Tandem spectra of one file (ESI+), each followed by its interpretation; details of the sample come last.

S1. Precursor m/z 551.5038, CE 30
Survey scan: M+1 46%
vs [over 70%] at m/z 57.071 [C4H9+]; 71.086 [C5H11+]; 85.102 [C6H13+]; 95.086 [C7H11+].
s [30 to 70%] at m/z 59.061; 81.070 [C6H9+]; 109.102 [C8H13+]; 92.077; 83.086 [C6H11+]; 102.128; 551.500 [C35H67O4+ precursor].
m [10 to 30%] at m/z 239.238 [C16H31O+]; 97.102 [C7H13+]; 436.265; 89.061; 69.071 [C5H9+]; 515.611; 168.958; 248.905; 113.113; 107.967; 154.192; 139.937; 71.052.
Call: Composition C35H67O4+; not identified further. (p = 0.97). Retention 10.6 min.

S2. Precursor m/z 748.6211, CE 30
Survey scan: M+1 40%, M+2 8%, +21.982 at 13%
vs [over 70%] at m/z 184.074 [C5H15NO4P+].
s [30 to 70%] at m/z 88.113 [C5H14N+].
w [up to 10%] at m/z 86.097 [C5H12N+]; 185.078; 735.445; 616.005; 133.872; 63.953.
Call: [M+H]+ of PC O-34:0, C42H86NO7P (rule-based lipid annotation). Sum composition; the individual chains are not resolved. Retention 10.6 min.

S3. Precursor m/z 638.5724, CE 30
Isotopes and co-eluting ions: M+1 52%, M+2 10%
vs [over 70%] at m/z 339.289.
s [30 to 70%] at m/z 283.262; 59.061; 95.086 [C7H11+]; 309.279; 340.293.
m [10 to 30%] at m/z 83.086 [C6H11+]; 92.076; 603.534; 69.071 [C5H9+]; 604.539; 121.102 [C9H13+]; 81.071 [C6H9+]; 603.265; 135.117 [C10H15+]; 97.102 [C7H13+]; 149.133 [C11H17+]; 71.087 [C5H11+]; 311.293; 67.055 [C5H7+]; 111.117 [C8H15+]; 298.118; 85.101 [C6H13+].
w [up to 10%] at m/z 133.085; 177.164 [C13H21+]; 55.979.
Call: diacylglycerol; DG 18:1_18:1; C39H72O5; [M+NH4]+. Retention 10.6 min.

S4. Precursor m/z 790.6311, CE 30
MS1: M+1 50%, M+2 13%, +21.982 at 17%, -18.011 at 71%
vs [over 70%] at m/z 184.073 [C5H15NO4P+].
w [up to 10%] at m/z 86.097 [C5H12N+]; 185.077; 92.077; 125.000 [C2H6O4P+]; 59.061; 147.890; 469.978; 60.082; 197.153.
Call: phosphatidylcholine; PC 36:0; C44H88NO8P; [M+H]+. Retention 10.6 min.

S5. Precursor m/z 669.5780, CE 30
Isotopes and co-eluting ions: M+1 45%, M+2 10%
vs [over 70%] at m/z 59.061 [C2H7N2+].
w [up to 10%] at m/z 311.293; 283.263; 92.079; 129.055 [C6H9O3+]; 92.074; 111.045 [C6H7O2+]; 60.045; 102.128; 390.112; 131.084; 77.018.
Call: Composition C39H77N2O6+; not identified further. This ion alone may not settle the call. (p = 0.98). Retention 10.7 min.

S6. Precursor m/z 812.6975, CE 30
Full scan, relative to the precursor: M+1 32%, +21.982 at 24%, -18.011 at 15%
vs [over 70%] at m/z 264.269.
s [30 to 70%] at m/z 184.073.
m [10 to 30%] at m/z 265.273; 282.279.
w [up to 10%] at m/z 252.268; 86.097; 85.102 [C6H13+]; 368.387; 82.066 [C5H8N+]; 249.080; 714.129; 57.071; 95.086; 276.709; 71.086; 264.247; 76.962; 59.061; 59.036.
Call: hexosylceramide; HexCer 18:1;O2/24:0; C48H93NO8; [M+H]+. Retention 10.8 min.

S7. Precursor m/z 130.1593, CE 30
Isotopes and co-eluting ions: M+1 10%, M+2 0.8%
vs [over 70%] at m/z 86.097 [C5H12N+]; 90.092.
s [30 to 70%] at m/z 72.082 [C4H10N+]; 58.066 [C3H8N+]; 127.123; 130.159 [C8H20N+ precursor].
m [10 to 30%] at m/z 88.113 [C5H14N+]; 70.066; 56.050; 115.136; 100.113 [C6H14N+].
w [up to 10%] at m/z 128.127; 114.128 [C7H16N+]; 99.081; 59.069; 88.076; 128.107; 71.050; 73.089.
Call: Composition C8H20N+; not identified further. (p = 0.95). Retention 10.8 min.
Structure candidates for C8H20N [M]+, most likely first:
- 0.06 diethyl-methyl-propylazanium, CCC[N+](C)(CC)CC
- 0.04 Tetraethylammonium, CC[N+](CC)(CC)CC
- 0.90 not listed

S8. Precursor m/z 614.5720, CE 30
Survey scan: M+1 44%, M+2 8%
vs [over 70%] at m/z 313.274; 341.305.
s [30 to 70%] at m/z 71.086 [C5H11+]; 579.535; 85.102 [C6H13+]; 57.071 [C4H9+]; 81.071 [C6H9+]; 95.086 [C7H11+].
m [10 to 30%] at m/z 109.102 [C8H13+]; 239.237 [C16H31O+]; 97.102 [C7H13+]; 314.277; 83.086 [C6H11+]; 59.061; 342.310; 580.540; 123.117 [C9H15+]; 67.055 [C5H7+]; 92.076.
w [up to 10%] at m/z 258.252; 102.128 [C6H16N+]; 149.117; 67.999; 269.200; 111.117 [C8H15+]; 152.128; 155.121; 241.263.
Call: Level 3: DG 16:0_18:0 | C37H72O5 | [M+NH4]+. Retention 10.8 min.

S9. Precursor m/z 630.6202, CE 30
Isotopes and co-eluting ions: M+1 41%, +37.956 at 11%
vs [over 70%] at m/z 264.268.
m [10 to 30%] at m/z 57.071 [C4H9+]; 265.271; 102.128 [C6H16N+]; 95.086 [C7H11+]; 252.266; 71.087 [C5H11+]; 282.279.
w [up to 10%] at m/z 59.061; 136.940; 383.315; 229.022; 169.915; 83.086 [C6H11+]; 392.483; 310.236; 92.080; 58.075; 84.045 [C4H6NO+].
Call: Head-group and chain ions give ceramide: Cer 18:1;O2/24:1, C42H81NO3, [M+H-H2O]+. Retention 10.9 min.

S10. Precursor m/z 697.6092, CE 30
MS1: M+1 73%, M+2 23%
vs [over 70%] at m/z 59.061 [C2H7N2+].
m [10 to 30%] at m/z 369.351.
w [up to 10%] at m/z 92.077; 60.045 [C2H6NO+]; 147.117 [C11H15+]; 296.300; 123.117 [C9H15+]; 680.661; 83.086 [C6H11+]; 161.132 [C12H17+]; 522.607; 109.102 [C8H13+]; 102.128; 370.354; 670.648; 97.102; 109.116; 173.840; 60.082; 57.071.
Call: Composition C41H81N2O6+; not identified further. This ion alone may not settle the call. (p = 0.94). Retention 11.0 min.

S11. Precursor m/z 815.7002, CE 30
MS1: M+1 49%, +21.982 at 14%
vs [over 70%] at m/z 184.073 [C5H15NO4P+].
w [up to 10%] at m/z 86.097 [C5H12N+]; 185.077; 59.061 [C2H7N2+]; 92.078; 60.082.
Call: SM 42:1;O2, C47H95N2O6P, [M+H]+; sphingomyelin by its class-specific fragments. Retention 11.0 min.

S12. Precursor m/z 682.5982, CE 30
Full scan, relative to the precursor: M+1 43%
vs [over 70%] at m/z 57.071 [C4H9+]; 383.316 [C23H43O4+]; 127.112 [C8H15O+]; 521.460 [C33H61O4+].
s [30 to 70%] at m/z 95.086 [C7H11+]; 109.102 [C8H13+]; 59.061; 465.394; 83.086 [C6H11+]; 81.071 [C6H9+]; 522.461; 97.102 [C7H13+]; 384.316.
m [10 to 30%] at m/z 458.680; 71.086 [C5H11+]; 183.174; 288.833; 537.125; 130.855; 69.071 [C5H9+]; 67.055 [C5H7+]; 292.336; 89.060; 64.016.
Call: Level 3: TG 38:1 | C41H76O6 | [M+NH4]+. Retention 11.0 min.

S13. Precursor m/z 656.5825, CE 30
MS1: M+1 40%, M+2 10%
vs [over 70%] at m/z 57.071 [C4H9+]; 439.378; 95.086 [C7H11+]; 383.315.
s [30 to 70%] at m/z 71.086 [C5H11+]; 109.101 [C8H13+]; 85.102 [C6H13+]; 183.175 [C12H23O+]; 81.071 [C6H9+]; 495.440.
m [10 to 30%] at m/z 411.345; 440.380; 384.319; 83.086 [C6H11+]; 59.061; 127.112 [C8H15O+]; 67.055 [C5H7+]; 123.117 [C9H15+]; 71.050 [C4H7O+]; 69.071 [C5H9+]; 97.102 [C7H13+]; 412.350; 211.205; 239.236; 441.385; 355.288 [C24H37NO+•]; 496.439 [C30H58NO4+]; 467.404.
Call: [M+NH4]+ of TG 36:0, C39H74O6 (rule-based lipid annotation). Retention 11.0 min.

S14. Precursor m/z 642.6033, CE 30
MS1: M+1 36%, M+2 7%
vs [over 70%] at m/z 341.305.
s [30 to 70%] at m/z 607.568 [C39H75O4+]; 57.071 [C4H9+]; 71.086 [C5H11+]; 85.102 [C6H13+].
m [10 to 30%] at m/z 342.307; 95.086 [C7H11+]; 81.071 [C6H9+]; 608.569; 59.061; 109.101 [C8H13+]; 97.102 [C7H13+]; 83.086 [C6H11+]; 92.079; 67.055 [C5H7+]; 123.117 [C9H15+].
w [up to 10%] at m/z 69.071 [C5H9+]; 111.117 [C8H15+]; 109.962; 242.781; 295.109.
Call: Fragments are those of a diacylglycerol. Mass fits DG 18:0_18:0, C39H76O5, as [M+NH4]+. Retention 11.0 min.

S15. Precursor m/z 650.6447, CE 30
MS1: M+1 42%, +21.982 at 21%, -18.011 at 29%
vs [over 70%] at m/z 264.268.
m [10 to 30%] at m/z 265.272; 282.280 [C18H36NO+].
w [up to 10%] at m/z 252.268; 59.061; 264.297; 102.128; 81.071; 108.869; 340.164; 250.992; 85.102; 83.994.
Call: Cer 18:1;O2/24:0, C42H83NO3, [M+H]+; ceramide by its class-specific fragments. Retention 11.1 min.

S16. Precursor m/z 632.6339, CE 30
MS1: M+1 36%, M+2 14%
vs [over 70%] at m/z 264.268.
m [10 to 30%] at m/z 265.272; 252.268; 282.279.
w [up to 10%] at m/z 59.061; 89.060; 102.128 [C6H16N+]; 264.297; 291.235; 283.285; 85.102; 71.086; 222.220; 479.724; 199.070; 95.086; 69.070; 53.994.
Call: [M+H-H2O]+ of Cer 18:1;O2/24:0, C42H83NO3 (rule-based lipid annotation). Retention 11.1 min.

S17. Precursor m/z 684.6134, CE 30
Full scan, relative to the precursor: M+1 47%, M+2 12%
vs [over 70%] at m/z 57.071 [C4H9+]; 467.409.
s [30 to 70%] at m/z 95.086 [C7H11+]; 71.086 [C5H11+]; 109.102 [C8H13+]; 85.102 [C6H13+]; 439.379 [C27H51O4+]; 183.174 [C12H23O+]; 411.346; 81.071 [C6H9+].
m [10 to 30%] at m/z 468.412; 83.086 [C6H11+]; 495.440; 383.315; 127.112 [C8H15O+]; 67.055 [C5H7+]; 97.102 [C7H13+]; 523.470; 123.117 [C9H15+]; 440.381; 69.071 [C5H9+]; 59.061; 412.348.
w [up to 10%] at m/z 55.055 [C4H7+]; 211.207 [C14H27O+]; 111.117 [C8H15+]; 99.081 [C6H11O+]; 551.503.
Call: [M+NH4]+ of TG 38:0, C41H78O6 (rule-based lipid annotation). Retention 11.2 min.

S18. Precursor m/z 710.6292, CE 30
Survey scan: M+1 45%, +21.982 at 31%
vs [over 70%] at m/z 59.061.
s [30 to 70%] at m/z 57.071 [C4H9+]; 95.086 [C7H11+]; 411.346; 71.086 [C5H11+]; 493.427 [C31H57O4+]; 97.102 [C7H13+]; 85.102 [C6H13+]; 92.078; 81.071 [C6H9+].
m [10 to 30%] at m/z 109.102 [C8H13+]; 439.378; 294.885; 83.086 [C6H11+]; 67.055 [C5H7+]; 456.876.
Call: triacylglycerol; TG 40:1; C43H80O6; [M+NH4]+. Retention 11.2 min.

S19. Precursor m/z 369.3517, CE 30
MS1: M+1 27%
vs [over 70%] at m/z 147.117 [C11H15+]; 95.086 [C7H11+]; 369.351 [C27H45+ precursor]; 111.044; 129.055; 81.071 [C6H9+]; 71.086 [C5H11+].
s [30 to 70%] at m/z 161.133 [C12H17+]; 92.079; 123.117 [C9H15+]; 135.117 [C10H15+]; 69.071 [C5H9+]; 109.101 [C8H13+]; 175.149 [C13H19+]; 57.071 [C4H9+]; 147.065; 145.101 [C11H13+]; 159.117 [C12H15+]; 367.333; 268.264; 102.128; 59.061; 107.086 [C8H11+]; 67.055 [C5H7+]; 149.132 [C11H17+]; 119.086 [C9H11+]; 101.060.
m [10 to 30%] at m/z 133.101 [C10H13+].
Call: Composition C27H45+; not identified further. Possibly formed in the source. (p = 0.99). Retention 11.4 min.

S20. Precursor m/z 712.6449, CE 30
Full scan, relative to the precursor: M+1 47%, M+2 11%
vs [over 70%] at m/z 57.071 [C4H9+]; 95.086 [C7H11+]; 495.439; 109.102 [C8H13+]; 71.086 [C5H11+]; 439.379 [C27H51O4+].
s [30 to 70%] at m/z 81.071 [C6H9+]; 467.409; 85.102 [C6H13+]; 183.175 [C12H23O+]; 496.442; 97.102 [C7H13+]; 83.086 [C6H11+].
m [10 to 30%] at m/z 67.055 [C5H7+]; 551.503; 123.117 [C9H15+]; 468.407 [C28H54NO4+]; 59.061; 231.133; 339.252; 440.377; 69.071 [C5H9+]; 336.844; 95.091; 256.964; 210.172; 90.107.
Call: Composition C43H86NO6+; not identified further. Likely class: Glycerolipids. (p = 1.00). Retention 11.4 min.

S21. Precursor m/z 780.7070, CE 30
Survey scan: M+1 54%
vs [over 70%] at m/z 95.086 [C7H11+]; 81.071 [C6H9+]; 57.071 [C4H9+]; 109.102 [C8H13+].
s [30 to 70%] at m/z 271.049; 509.456; 83.086 [C6H11+]; 71.086 [C5H11+]; 85.102 [C6H13+]; 121.101 [C9H13+]; 59.061; 521.460 [C33H61O4+]; 510.462; 535.472; 507.440; 69.071 [C5H9+]; 123.117 [C9H15+]; 255.054; 239.058; 135.117 [C10H15+]; 67.055 [C5H7+].
m [10 to 30%] at m/z 111.117 [C8H15+]; 92.076; 522.461; 227.022; 97.101 [C7H13+]; 537.485; 92.081.
Call: Composition C48H94NO6+; not identified further. (p = 1.00). Retention 11.5 min.

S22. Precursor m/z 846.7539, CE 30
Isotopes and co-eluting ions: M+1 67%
vs [over 70%] at m/z 95.086 [C7H11+]; 81.071 [C6H9+]; 83.086 [C6H11+].
s [30 to 70%] at m/z 547.472; 549.487; 575.505 [C37H67O4+]; 67.055 [C5H7+]; 69.071 [C5H9+]; 109.101 [C8H13+]; 121.102 [C9H13+]; 123.117 [C9H15+]; 135.117 [C10H15+]; 97.102 [C7H13+]; 71.086 [C5H11+].
m [10 to 30%] at m/z 548.474; 550.490; 576.507; 601.517; 137.133 [C10H17+]; 85.102 [C6H13+]; 93.070 [C7H9+]; 573.486; 603.532; 79.055 [C6H7+]; 111.117 [C8H15+]; 59.061; 149.132 [C11H17+]; 107.086 [C8H11+].
Call: Level 3: TG 50:3 | C53H96O6 | [M+NH4]+. Retention 11.6 min.

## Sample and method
Species: Homo sapiens
MS platform: Thermo Q Exactive Orbitrap
Genotype: IFITM3 overexpression
Material: cultured cells
Strain: K562
Sample metadata: chromatography: Reversed phase; ACQUITY UPLC HSS T3 (150 x 2.1mm,1.8um); group: K562 Oe-IFITM3
Title: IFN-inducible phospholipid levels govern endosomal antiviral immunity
